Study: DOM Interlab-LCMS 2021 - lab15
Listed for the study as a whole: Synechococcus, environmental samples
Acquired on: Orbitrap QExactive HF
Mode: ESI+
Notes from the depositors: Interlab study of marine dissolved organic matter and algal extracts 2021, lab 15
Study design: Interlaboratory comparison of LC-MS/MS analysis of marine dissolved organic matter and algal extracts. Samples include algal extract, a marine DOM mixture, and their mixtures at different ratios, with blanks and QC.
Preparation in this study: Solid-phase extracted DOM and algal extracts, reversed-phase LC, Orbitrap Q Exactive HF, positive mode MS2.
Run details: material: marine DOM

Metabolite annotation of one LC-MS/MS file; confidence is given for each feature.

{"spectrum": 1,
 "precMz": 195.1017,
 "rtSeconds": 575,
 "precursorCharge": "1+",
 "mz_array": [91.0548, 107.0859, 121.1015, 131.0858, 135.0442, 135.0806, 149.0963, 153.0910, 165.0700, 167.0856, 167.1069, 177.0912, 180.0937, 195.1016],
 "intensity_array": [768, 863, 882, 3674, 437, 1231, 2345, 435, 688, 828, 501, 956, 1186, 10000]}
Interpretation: The ion is C11H15O3+.
Peak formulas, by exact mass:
195.1016 = precursor
177.0912 = C11H13O2+ loss of H2O
167.1069 = C10H15O2+ loss of CO
153.0910 = C9H13O2+ loss of C2H2O
149.0963 = C10H13O+ loss of CH2O2
135.0806 = C9H11O+ loss of C2H4O2
135.0442 = C8H7O2+ loss of C3H8O
131.0858 = C10H11+ loss of CH2O2 + H2O
121.1015 = C9H13+ loss of C2H2O3
107.0859 = C8H11+ loss of C3H4O3
91.0548 = C7H7+

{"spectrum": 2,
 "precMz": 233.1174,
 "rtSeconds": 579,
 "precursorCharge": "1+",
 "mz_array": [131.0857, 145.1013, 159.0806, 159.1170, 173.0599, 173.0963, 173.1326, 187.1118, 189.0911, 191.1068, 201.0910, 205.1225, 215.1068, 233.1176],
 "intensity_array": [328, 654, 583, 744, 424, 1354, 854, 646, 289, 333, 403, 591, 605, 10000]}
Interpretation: The ion is C14H17O3+.
Peak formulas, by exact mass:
233.1176 = precursor
215.1068 = C14H15O2+ loss of H2O
205.1225 = C13H17O2+ loss of CO
201.0910 = C13H13O2+ loss of CH4O
191.1068 = C12H15O2+ loss of C2H2O
189.0911 = C12H13O2+ loss of C2H4O
187.1118 = C13H15O+ loss of CH2O2
173.0963 = C12H13O+ loss of C2H4O2
173.0599 = C11H9O2+ loss of C3H8O
159.1170 = C12H15+ loss of C2H2O3
159.0806 = C11H11O+ loss of C3H6O2
145.1013 = C11H13+ loss of C3H4O3
131.0857 = C10H11+

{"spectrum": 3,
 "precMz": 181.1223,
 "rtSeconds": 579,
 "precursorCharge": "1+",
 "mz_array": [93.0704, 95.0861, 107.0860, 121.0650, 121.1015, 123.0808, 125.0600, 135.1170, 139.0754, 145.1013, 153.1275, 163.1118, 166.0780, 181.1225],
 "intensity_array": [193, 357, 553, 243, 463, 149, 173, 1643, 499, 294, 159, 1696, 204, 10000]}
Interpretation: Putatively Dihydroactinidiolide (C11H16O2, [M+H]+): CC1(C)CCCC2(C)OC(=O)C=C12. Compound class: Organoheterocyclic compounds > Benzofurans.
Peak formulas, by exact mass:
181.1225 = precursor
163.1118 = C11H15O+ loss of H2O
153.1275 = C10H17O+ loss of CO
145.1013 = C11H13+ loss of 2 H2O
139.0754 = C8H11O2+ loss of C3H6
135.1170 = C10H15+ loss of CH2O2
125.0600 = C7H9O2+ loss of C4H8
123.0808 = C8H11O+ loss of C3H6O
121.1015 = C9H13+ loss of C2H4O2
107.0860 = C8H11+ loss of C3H6O2
95.0861 = C7H11+ loss of C4H6O2
93.0704 = C7H9+ loss of C4H8O2

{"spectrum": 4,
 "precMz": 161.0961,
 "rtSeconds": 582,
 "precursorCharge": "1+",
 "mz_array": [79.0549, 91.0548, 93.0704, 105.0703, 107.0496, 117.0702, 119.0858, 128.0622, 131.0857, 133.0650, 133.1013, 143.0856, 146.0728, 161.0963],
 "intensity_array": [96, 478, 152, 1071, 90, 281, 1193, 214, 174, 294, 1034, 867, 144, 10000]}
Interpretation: The ion is C11H13O+.
Peak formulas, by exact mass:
161.0963 = precursor
146.0728 = C10H10O+•
143.0856 = C11H11+ loss of H2O
133.1013 = C10H13+ loss of CO
133.0650 = C9H9O+ loss of C2H4
131.0857 = C10H11+ loss of CH2O
128.0622 = C10H8+•
119.0858 = C9H11+ loss of C2H2O
117.0702 = C9H9+ loss of C2H4O
107.0496 = C7H7O+ loss of C4H6
105.0703 = C8H9+ loss of C3H4O
93.0704 = C7H9+ loss of C4H4O
91.0548 = C7H7+ loss of C4H6O
79.0549 = C6H7+ loss of C5H6O

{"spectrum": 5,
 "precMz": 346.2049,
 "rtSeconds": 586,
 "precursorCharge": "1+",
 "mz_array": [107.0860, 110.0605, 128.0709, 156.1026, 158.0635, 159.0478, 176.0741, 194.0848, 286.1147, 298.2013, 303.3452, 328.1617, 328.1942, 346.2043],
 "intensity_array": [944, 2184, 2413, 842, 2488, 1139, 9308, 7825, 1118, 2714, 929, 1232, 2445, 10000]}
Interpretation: Ion C17H32NO4S+; neutral C17H31NO4S, RDBE 3; structure open.
Peak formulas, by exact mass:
346.2043 = precursor
328.1942 = C17H30NO3S+ loss of H2O
298.2013 = C16H28NO4+ loss of CH4S
194.0848 = C7H16NO3S+
176.0741 = C7H14NO2S+
159.0478 = C7H11O2S+
158.0635 = C7H12NOS+
156.1026 = C8H14NO2+
128.0709 = C6H10NO2+
110.0605 = C6H8NO+
107.0860 = C8H11+

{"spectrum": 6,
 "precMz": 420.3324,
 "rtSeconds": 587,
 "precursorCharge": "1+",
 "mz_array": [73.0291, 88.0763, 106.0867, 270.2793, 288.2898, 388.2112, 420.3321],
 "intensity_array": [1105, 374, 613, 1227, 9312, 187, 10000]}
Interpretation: Ion formula probably C22H46NO6+.
Peak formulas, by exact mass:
420.3321 = precursor
288.2898 = C17H38NO2+
270.2793 = C17H36NO+
106.0867 = C4H12NO2+
88.0763 = C4H10NO+
73.0291 = C3H5O2+

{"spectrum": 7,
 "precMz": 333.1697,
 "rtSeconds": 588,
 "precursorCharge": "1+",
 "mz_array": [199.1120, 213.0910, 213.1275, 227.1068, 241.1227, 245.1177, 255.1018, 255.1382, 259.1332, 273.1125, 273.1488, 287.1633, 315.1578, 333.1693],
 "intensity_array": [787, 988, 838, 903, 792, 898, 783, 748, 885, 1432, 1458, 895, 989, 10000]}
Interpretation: The ion is C19H25O5+.
Peak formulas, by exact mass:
333.1693 = precursor
273.1488 = C17H21O3+ loss of C2H4O2
273.1125 = C16H17O4+ loss of C3H8O
259.1332 = C16H19O3+ loss of C3H6O2
255.1382 = C17H19O2+ loss of C2H6O3
255.1018 = C16H15O3+ loss of C3H10O2
245.1177 = C15H17O3+ loss of C4H8O2
241.1227 = C16H17O2+ loss of C3H8O3
227.1068 = C15H15O2+
213.1275 = C15H17O+
213.0910 = C14H13O2+
199.1120 = C14H15O+

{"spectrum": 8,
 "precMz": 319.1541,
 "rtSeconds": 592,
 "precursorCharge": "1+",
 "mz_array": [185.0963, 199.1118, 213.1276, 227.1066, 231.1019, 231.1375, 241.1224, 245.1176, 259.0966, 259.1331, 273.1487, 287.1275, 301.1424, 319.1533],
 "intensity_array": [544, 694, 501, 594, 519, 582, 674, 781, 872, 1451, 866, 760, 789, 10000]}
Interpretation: The ion is C18H23O5+.
Peak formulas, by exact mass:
319.1533 = precursor
273.1487 = C17H21O3+ loss of CH2O2
259.1331 = C16H19O3+ loss of C2H4O2
259.0966 = C15H15O4+ loss of C3H8O
245.1176 = C15H17O3+ loss of C3H6O2
241.1224 = C16H17O2+ loss of C2H6O3
231.1019 = C14H15O3+ loss of C4H8O2
227.1066 = C15H15O2+ loss of C3H8O3
213.1276 = C15H17O+
199.1118 = C14H15O+
185.0963 = C13H13O+

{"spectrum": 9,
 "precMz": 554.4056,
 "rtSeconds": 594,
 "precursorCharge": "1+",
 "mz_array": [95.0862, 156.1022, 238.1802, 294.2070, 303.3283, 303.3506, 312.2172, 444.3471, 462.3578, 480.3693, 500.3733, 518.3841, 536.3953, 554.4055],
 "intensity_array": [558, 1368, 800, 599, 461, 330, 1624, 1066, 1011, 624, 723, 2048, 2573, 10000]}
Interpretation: Ion C31H56NO7+, likely [M+H]+ of C31H55NO7; structure open.
Peak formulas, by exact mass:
554.4055 = precursor
536.3953 = C31H54NO6+ loss of H2O
518.3841 = C31H52NO5+ loss of 2 H2O
480.3693 = C28H50NO5+ loss of C3H6O2
462.3578 = C28H48NO4+ loss of C3H8O3
444.3471 = C28H46NO3+
312.2172 = C17H30NO4+
294.2070 = C17H28NO3+
238.1802 = C14H24NO2+
156.1022 = C8H14NO2+
95.0862 = C7H11+

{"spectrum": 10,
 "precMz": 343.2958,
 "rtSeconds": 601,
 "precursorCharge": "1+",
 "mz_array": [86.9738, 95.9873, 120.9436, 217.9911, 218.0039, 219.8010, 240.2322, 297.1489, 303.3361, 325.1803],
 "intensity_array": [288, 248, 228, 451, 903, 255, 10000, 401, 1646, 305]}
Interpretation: The ion is C19H39N2O3+. Likely class: Carboxylic acids and derivatives.
Peak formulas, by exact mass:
240.2322 = C15H30NO+

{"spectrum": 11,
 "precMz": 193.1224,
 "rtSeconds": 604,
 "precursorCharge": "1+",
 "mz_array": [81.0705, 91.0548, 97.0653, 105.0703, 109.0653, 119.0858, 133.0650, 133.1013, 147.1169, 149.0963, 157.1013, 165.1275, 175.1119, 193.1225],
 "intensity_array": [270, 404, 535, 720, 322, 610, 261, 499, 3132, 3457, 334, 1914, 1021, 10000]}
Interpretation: The ion is C12H17O2+.
Peak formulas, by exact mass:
193.1225 = precursor
175.1119 = C12H15O+ loss of H2O
165.1275 = C11H17O+ loss of CO
157.1013 = C12H13+ loss of 2 H2O
149.0963 = C10H13O+ loss of C2H4O
147.1169 = C11H15+ loss of CH2O2
133.1013 = C10H13+ loss of C2H4O2
133.0650 = C9H9O+ loss of C3H8O
119.0858 = C9H11+ loss of C3H6O2
109.0653 = C7H9O+ loss of C5H8O
105.0703 = C8H9+ loss of C4H8O2
97.0653 = C6H9O+ loss of C6H8O
91.0548 = C7H7+
81.0705 = C6H9+

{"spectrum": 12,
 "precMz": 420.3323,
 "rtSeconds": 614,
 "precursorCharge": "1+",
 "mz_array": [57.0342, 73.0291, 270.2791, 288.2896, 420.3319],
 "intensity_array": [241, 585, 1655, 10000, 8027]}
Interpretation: Ion formula probably C22H46NO6+.
Peak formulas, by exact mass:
420.3319 = precursor
288.2896 = C17H38NO2+
270.2791 = C17H36NO+
73.0291 = C3H5O2+

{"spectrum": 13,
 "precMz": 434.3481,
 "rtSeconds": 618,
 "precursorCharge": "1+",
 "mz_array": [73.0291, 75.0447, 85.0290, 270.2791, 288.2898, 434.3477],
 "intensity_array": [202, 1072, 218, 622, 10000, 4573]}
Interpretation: The ion is C23H48NO6+.
Peak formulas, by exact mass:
434.3477 = precursor
288.2898 = C17H38NO2+
270.2791 = C17H36NO+
75.0447 = C3H7O2+

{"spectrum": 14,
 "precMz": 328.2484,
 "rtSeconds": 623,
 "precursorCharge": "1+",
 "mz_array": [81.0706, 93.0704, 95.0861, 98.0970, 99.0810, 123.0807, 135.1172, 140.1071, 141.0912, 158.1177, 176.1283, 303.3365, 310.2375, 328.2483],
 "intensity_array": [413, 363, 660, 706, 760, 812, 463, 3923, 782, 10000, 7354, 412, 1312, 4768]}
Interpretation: Level 3: C18H33NO4 | [M+H]+ | CC(C)CC1NC(=O)CCCCCCCC(C)OC(=O)CC1O or isomer.
Peak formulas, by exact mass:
328.2483 = precursor
310.2375 = C18H32NO3+ loss of H2O
176.1283 = C8H18NO3+
158.1177 = C8H16NO2+
140.1071 = C8H14NO+
135.1172 = C10H15+
123.0807 = C8H11O+

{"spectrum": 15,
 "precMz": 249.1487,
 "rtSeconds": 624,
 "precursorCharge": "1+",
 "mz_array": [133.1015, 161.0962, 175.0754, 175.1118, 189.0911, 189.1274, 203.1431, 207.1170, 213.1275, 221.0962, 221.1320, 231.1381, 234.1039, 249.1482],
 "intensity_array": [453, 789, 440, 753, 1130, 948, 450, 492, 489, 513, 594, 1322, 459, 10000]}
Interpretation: The ion is C15H21O3+.
Peak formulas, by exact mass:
249.1482 = precursor
231.1381 = C15H19O2+ loss of H2O
213.1275 = C15H17O+ loss of 2 H2O
203.1431 = C14H19O+ loss of CH2O2
189.1274 = C13H17O+ loss of C2H4O2
189.0911 = C12H13O2+ loss of C3H8O
175.1118 = C12H15O+ loss of C3H6O2
175.0754 = C11H11O2+ loss of C4H10O
161.0962 = C11H13O+ loss of C4H8O2
133.1015 = C10H13+

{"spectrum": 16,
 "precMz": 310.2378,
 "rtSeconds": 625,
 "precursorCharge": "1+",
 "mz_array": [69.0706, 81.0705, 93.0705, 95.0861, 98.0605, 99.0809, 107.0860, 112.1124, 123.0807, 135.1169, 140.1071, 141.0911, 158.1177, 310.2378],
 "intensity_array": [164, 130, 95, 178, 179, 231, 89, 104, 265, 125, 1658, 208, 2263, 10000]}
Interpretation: The ion is C18H32NO3+.
Peak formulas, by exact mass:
310.2378 = precursor
158.1177 = C8H16NO2+
141.0911 = C8H13O2+
140.1071 = C8H14NO+
135.1169 = C10H15+
123.0807 = C8H11O+
112.1124 = C7H14N+
99.0809 = C6H11O+
98.0605 = C5H8NO+
95.0861 = C7H11+
93.0705 = C7H9+
81.0705 = C6H9+
69.0706 = C5H9+

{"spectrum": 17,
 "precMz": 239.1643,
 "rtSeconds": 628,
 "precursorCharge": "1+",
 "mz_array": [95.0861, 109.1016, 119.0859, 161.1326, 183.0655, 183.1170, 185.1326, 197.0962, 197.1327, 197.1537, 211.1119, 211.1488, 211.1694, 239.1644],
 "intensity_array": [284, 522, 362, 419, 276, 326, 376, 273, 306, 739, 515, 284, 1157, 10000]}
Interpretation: The ion is C14H23O3+.
Peak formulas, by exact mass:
239.1644 = precursor
211.1694 = C13H23O2+ loss of CO
197.1537 = C12H21O2+ loss of C2H2O
185.1326 = C14H17+ loss of 3 H2O
161.1326 = C12H17+ loss of C2H6O3
119.0859 = C9H11+
109.1016 = C8H13+
95.0861 = C7H11+

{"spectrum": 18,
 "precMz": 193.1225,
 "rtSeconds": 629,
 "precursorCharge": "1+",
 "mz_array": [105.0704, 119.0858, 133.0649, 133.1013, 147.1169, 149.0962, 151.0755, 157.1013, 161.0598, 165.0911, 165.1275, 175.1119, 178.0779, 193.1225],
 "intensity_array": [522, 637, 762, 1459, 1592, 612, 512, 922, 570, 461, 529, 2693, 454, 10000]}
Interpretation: The ion is C12H17O2+.
Peak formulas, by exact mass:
193.1225 = precursor
175.1119 = C12H15O+ loss of H2O
165.1275 = C11H17O+ loss of CO
165.0911 = C10H13O2+ loss of C2H4
157.1013 = C12H13+ loss of 2 H2O
151.0755 = C9H11O2+ loss of C3H6
149.0962 = C10H13O+ loss of C2H4O
147.1169 = C11H15+ loss of CH2O2
133.1013 = C10H13+ loss of C2H4O2
133.0649 = C9H9O+ loss of C3H8O
119.0858 = C9H11+ loss of C3H6O2
105.0704 = C8H9+ loss of C4H8O2

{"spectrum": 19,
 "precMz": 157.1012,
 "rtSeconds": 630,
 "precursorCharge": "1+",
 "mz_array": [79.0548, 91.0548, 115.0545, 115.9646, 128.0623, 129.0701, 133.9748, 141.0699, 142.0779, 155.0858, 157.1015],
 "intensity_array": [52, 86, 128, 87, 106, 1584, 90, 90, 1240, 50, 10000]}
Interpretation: The ion is C12H13+.
Peak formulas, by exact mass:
157.1015 = precursor
142.0779 = C11H10+•
141.0699 = C11H9+ loss of CH4
129.0701 = C10H9+ loss of C2H4
115.0545 = C9H7+ loss of C3H6
91.0548 = C7H7+ loss of C5H6

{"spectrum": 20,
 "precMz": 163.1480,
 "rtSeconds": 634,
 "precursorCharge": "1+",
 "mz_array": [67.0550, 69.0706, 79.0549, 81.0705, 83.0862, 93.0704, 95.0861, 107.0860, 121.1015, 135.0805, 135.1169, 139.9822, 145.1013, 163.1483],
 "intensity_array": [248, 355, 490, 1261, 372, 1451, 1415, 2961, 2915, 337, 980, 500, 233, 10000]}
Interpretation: The ion is C12H19+.
Peak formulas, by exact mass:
163.1483 = precursor
135.1169 = C10H15+ loss of C2H4
121.1015 = C9H13+ loss of C3H6
107.0860 = C8H11+ loss of C4H8
95.0861 = C7H11+ loss of C5H8
93.0704 = C7H9+ loss of C5H10
83.0862 = C6H11+ loss of C6H8
81.0705 = C6H9+ loss of C6H10
79.0549 = C6H7+ loss of C6H12
69.0706 = C5H9+ loss of C7H10
67.0550 = C5H7+ loss of C7H12

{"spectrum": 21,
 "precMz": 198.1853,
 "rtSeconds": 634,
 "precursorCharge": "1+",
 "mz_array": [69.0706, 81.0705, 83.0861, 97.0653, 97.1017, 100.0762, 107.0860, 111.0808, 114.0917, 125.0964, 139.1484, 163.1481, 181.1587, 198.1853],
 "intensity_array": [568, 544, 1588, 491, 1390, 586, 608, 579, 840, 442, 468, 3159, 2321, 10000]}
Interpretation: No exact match. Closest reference: 12-Hydroxy lauric acid, O=C(O)CCCCCCCCCCCO ([M+H-H2O]+ 199.1693), shifted by -0.9840 (+HN -O). That gives C12H24NO+. Probably O replaced by NH (such as acid to amide); the site is not known.
Peak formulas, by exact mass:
198.1853 = precursor
181.1587 = C12H21O+ loss of NH3
163.1481 = C12H19+ loss of H2O + NH3
139.1484 = C10H19+ loss of C2H5NO
125.0964 = C8H13O+ loss of C4H11N
114.0917 = C6H12NO+ loss of C6H12
111.0808 = C7H11O+ loss of C5H13N
107.0860 = C8H11+ loss of C4H13NO
100.0762 = C5H10NO+ loss of C7H14
97.1017 = C7H13+
97.0653 = C6H9O+
83.0861 = C6H11+
81.0705 = C6H9+
69.0706 = C5H9+

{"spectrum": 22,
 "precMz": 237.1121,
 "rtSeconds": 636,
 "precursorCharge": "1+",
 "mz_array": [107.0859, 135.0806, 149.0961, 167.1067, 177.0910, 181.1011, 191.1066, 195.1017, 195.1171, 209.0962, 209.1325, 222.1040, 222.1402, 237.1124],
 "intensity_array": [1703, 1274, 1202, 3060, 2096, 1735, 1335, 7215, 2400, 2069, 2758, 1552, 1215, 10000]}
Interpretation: The ion is C13H17O4+.
Peak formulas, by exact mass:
237.1124 = precursor
195.1017 = C11H15O3+ loss of C2H2O
191.1066 = C12H15O2+ loss of CH2O2
177.0910 = C11H13O2+ loss of C2H4O2
167.1067 = C10H15O2+ loss of C3H2O2
149.0961 = C10H13O+ loss of C3H4O3
135.0806 = C9H11O+
107.0859 = C8H11+

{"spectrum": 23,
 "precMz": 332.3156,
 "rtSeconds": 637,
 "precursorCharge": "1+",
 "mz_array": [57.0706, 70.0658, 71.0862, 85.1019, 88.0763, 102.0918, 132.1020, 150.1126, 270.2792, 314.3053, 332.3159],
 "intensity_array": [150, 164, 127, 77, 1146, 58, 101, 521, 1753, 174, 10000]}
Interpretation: The ion is C19H42NO3+. Likely class: Organonitrogen compounds.
Peak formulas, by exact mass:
332.3159 = precursor
314.3053 = C19H40NO2+ loss of H2O
270.2792 = C17H36NO+ loss of C2H6O2
150.1126 = C6H16NO3+
132.1020 = C6H14NO2+
88.0763 = C4H10NO+
85.1019 = C6H13+
71.0862 = C5H11+
70.0658 = C4H8N+
57.0706 = C4H9+

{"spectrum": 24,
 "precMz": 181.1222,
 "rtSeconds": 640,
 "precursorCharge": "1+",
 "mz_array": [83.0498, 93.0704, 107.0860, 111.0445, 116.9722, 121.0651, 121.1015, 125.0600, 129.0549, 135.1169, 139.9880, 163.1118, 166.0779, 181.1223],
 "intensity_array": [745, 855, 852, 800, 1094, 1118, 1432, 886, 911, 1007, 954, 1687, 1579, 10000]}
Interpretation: The ion is C11H17O2+.
Peak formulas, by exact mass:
181.1223 = precursor
163.1118 = C11H15O+ loss of H2O
135.1169 = C10H15+ loss of CH2O2
125.0600 = C7H9O2+ loss of C4H8
121.1015 = C9H13+ loss of C2H4O2
121.0651 = C8H9O+ loss of C3H8O
111.0445 = C6H7O2+ loss of C5H10
107.0860 = C8H11+ loss of C3H6O2
93.0704 = C7H9+ loss of C4H8O2
83.0498 = C5H7O+ loss of C6H10O

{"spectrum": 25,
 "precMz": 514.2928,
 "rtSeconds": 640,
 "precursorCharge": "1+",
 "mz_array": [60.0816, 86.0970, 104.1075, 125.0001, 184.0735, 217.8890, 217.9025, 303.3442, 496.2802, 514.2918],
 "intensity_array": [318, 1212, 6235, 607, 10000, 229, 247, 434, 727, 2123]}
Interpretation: [M+H]+ of LPC 18:5, C26H44NO7P (rule-based lipid annotation).
Peak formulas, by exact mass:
514.2918 = precursor
184.0735 = C5H15NO4P+
125.0001 = C2H6O4P+
104.1075 = C5H14NO+
86.0970 = C5H12N+

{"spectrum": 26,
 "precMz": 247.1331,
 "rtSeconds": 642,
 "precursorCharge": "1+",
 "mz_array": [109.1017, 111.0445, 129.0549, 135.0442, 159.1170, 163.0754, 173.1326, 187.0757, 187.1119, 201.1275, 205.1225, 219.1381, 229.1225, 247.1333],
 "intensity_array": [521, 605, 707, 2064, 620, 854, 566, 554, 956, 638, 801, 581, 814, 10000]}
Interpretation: The ion is C15H19O3+.
Peak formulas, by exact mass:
247.1333 = precursor
229.1225 = C15H17O2+ loss of H2O
219.1381 = C14H19O2+ loss of CO
205.1225 = C13H17O2+ loss of C2H2O
201.1275 = C14H17O+ loss of CH2O2
187.1119 = C13H15O+ loss of C2H4O2
187.0757 = C12H11O2+ loss of C3H8O
173.1326 = C13H17+ loss of C2H2O3
163.0754 = C10H11O2+ loss of C5H8O
159.1170 = C12H15+ loss of C3H4O3
135.0442 = C8H7O2+
129.0549 = C6H9O3+
111.0445 = C6H7O2+
109.1017 = C8H13+

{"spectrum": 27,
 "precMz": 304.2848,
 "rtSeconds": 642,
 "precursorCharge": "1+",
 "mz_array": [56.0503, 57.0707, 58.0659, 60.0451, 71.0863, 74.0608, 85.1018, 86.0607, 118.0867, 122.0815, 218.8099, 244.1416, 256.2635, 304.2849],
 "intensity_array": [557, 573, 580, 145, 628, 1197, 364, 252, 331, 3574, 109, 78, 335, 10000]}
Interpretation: The ion is C17H38NO3+.
Peak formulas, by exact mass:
304.2849 = precursor
256.2635 = C16H34NO+ loss of CH4O2
122.0815 = C4H12NO3+
118.0867 = C5H12NO2+
86.0607 = C4H8NO+
85.1018 = C6H13+
74.0608 = C3H8NO+
71.0863 = C5H11+
60.0451 = C2H6NO+
58.0659 = C3H8N+
57.0707 = C4H9+
56.0503 = C3H6N+

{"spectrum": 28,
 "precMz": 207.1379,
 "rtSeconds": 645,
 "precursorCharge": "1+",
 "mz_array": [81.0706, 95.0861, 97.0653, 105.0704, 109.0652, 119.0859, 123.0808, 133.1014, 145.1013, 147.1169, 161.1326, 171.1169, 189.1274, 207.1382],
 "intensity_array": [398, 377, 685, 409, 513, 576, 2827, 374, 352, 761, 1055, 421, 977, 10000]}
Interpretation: The ion is C13H19O2+.
Peak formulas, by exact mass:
207.1382 = precursor
189.1274 = C13H17O+ loss of H2O
171.1169 = C13H15+ loss of 2 H2O
161.1326 = C12H17+ loss of CH2O2
147.1169 = C11H15+ loss of C2H4O2
145.1013 = C11H13+ loss of C2H6O2
133.1014 = C10H13+ loss of C3H6O2
123.0808 = C8H11O+ loss of C5H8O
119.0859 = C9H11+ loss of C4H8O2
109.0652 = C7H9O+ loss of C6H10O
105.0704 = C8H9+
97.0653 = C6H9O+
95.0861 = C7H11+
81.0706 = C6H9+

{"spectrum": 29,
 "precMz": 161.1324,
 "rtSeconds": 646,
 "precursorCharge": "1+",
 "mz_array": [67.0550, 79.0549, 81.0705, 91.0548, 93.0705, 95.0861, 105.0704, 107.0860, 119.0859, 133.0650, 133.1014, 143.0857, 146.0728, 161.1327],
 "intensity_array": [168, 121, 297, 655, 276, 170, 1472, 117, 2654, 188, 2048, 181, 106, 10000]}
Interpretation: The ion is C12H17+.
Peak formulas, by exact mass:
161.1327 = precursor
133.1014 = C10H13+ loss of C2H4
119.0859 = C9H11+ loss of C3H6
107.0860 = C8H11+ loss of C4H6
105.0704 = C8H9+ loss of C4H8
95.0861 = C7H11+ loss of C5H6
93.0705 = C7H9+ loss of C5H8
91.0548 = C7H7+ loss of C5H10
81.0705 = C6H9+ loss of C6H8
79.0549 = C6H7+ loss of C6H10
67.0550 = C5H7+ loss of C7H10

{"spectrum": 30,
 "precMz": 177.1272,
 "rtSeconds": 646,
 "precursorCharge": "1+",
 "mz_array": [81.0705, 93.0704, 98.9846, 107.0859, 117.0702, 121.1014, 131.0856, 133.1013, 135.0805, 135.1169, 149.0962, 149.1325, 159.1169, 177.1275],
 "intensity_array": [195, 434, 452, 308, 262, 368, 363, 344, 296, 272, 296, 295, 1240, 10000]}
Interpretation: The ion is C12H17O+.
Peak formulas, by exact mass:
177.1275 = precursor
159.1169 = C12H15+ loss of H2O
149.1325 = C11H17+ loss of CO
149.0962 = C10H13O+ loss of C2H4
135.1169 = C10H15+ loss of C2H2O
135.0805 = C9H11O+ loss of C3H6
133.1013 = C10H13+ loss of C2H4O
131.0856 = C10H11+ loss of C2H6O
121.1014 = C9H13+ loss of C3H4O
117.0702 = C9H9+ loss of C3H8O
107.0859 = C8H11+ loss of C4H6O
93.0704 = C7H9+ loss of C5H8O
81.0705 = C6H9+ loss of C6H8O

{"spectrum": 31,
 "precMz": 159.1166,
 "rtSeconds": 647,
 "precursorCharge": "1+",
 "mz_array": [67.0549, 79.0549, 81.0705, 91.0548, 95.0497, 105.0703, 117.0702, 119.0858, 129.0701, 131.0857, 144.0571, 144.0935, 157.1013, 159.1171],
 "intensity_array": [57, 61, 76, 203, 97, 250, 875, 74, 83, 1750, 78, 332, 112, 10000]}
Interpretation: The ion is C12H15+.
Peak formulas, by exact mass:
159.1171 = precursor
144.0935 = C11H12+•
131.0857 = C10H11+ loss of C2H4
129.0701 = C10H9+ loss of C2H6
119.0858 = C9H11+ loss of C3H4
117.0702 = C9H9+ loss of C3H6
105.0703 = C8H9+ loss of C4H6
91.0548 = C7H7+ loss of C5H8
81.0705 = C6H9+ loss of C6H6

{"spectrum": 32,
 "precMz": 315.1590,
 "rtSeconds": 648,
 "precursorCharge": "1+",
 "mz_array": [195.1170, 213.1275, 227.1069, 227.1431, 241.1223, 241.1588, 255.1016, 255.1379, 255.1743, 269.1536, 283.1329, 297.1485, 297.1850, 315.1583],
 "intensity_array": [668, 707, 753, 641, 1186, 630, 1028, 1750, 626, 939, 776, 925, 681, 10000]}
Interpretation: The ion is C19H23O4+.
Peak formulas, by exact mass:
315.1583 = precursor
297.1485 = C19H21O3+ loss of H2O
283.1329 = C18H19O3+ loss of CH4O
269.1536 = C18H21O2+ loss of CH2O2
255.1379 = C17H19O2+ loss of C2H4O2
255.1016 = C16H15O3+ loss of C3H8O
241.1588 = C17H21O+ loss of C2H2O3
241.1223 = C16H17O2+ loss of C3H6O2
227.1431 = C16H19O+ loss of C3H4O3
227.1069 = C15H15O2+ loss of C4H8O2
213.1275 = C15H17O+
195.1170 = C15H15+

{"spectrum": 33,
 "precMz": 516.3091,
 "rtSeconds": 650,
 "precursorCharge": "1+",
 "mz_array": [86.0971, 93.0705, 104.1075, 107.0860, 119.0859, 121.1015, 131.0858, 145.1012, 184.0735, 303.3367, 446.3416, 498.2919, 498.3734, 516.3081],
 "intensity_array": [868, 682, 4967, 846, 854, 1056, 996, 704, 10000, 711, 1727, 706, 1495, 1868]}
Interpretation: lysophosphatidylcholine; LPC 18:4; C26H46NO7P; [M+H]+.
Peak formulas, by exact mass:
516.3081 = precursor
184.0735 = C5H15NO4P+
145.1012 = C11H13+
131.0858 = C10H11+
121.1015 = C9H13+
119.0859 = C9H11+
107.0860 = C8H11+
104.1075 = C5H14NO+
93.0705 = C7H9+
86.0971 = C5H12N+
